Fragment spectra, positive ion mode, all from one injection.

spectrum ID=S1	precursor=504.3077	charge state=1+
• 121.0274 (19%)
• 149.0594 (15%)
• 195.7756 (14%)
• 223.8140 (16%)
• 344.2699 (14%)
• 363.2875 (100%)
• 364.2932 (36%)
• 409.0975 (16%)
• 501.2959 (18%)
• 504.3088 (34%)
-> LPE 20:3, C25H46NO7P, [M+H]+; lysophosphatidylethanolamine by its class-specific fragments. The chain is known only by its carbons and double bonds. RT = 339 s

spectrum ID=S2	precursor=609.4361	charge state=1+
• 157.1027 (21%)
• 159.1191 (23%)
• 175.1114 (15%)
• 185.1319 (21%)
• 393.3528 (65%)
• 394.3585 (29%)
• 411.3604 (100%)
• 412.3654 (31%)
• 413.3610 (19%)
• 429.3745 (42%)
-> Ion formula C35H61O8+; adduct and structure open. RT = 442 s

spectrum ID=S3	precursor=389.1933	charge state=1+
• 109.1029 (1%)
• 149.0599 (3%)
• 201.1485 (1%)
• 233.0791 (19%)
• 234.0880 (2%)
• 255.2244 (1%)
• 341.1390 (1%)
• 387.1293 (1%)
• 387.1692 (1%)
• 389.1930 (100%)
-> Fragment formulas: 233.0791 C11H14NaO4+, 201.1485 C11H21O3+, 149.0599 C9H9O2+. Ion formula C20H30NaO6+; adduct and structure open. RT = 322 s

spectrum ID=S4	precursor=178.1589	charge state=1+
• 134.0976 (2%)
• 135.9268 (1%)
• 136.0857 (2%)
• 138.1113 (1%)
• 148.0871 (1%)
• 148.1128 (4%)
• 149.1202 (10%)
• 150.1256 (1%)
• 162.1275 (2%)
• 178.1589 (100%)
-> C12H20N+; most likely C12H19N as [M+H]+. No structure assigned. RT = 663 s

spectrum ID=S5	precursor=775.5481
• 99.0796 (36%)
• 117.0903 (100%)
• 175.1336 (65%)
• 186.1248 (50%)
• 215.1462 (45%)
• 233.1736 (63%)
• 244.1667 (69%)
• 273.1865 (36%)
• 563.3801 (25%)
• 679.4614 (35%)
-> Unknown. RT = 513 s

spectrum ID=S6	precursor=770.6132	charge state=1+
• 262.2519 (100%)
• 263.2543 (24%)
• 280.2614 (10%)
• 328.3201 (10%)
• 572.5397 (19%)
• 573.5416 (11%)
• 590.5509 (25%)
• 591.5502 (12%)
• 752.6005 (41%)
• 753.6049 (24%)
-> Main product ions: 752.6005 C44H82NO8+, 590.5509 C38H72NO3+, 572.5397 C38H70NO2+, 262.2519 C18H32N+. Ion formula C44H84NO9+; adduct and structure open. RT = 578 s

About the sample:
Organism or sample type: Homo sapiens
MS platform: maXis
Material: feces
Study: Danone fermentation study
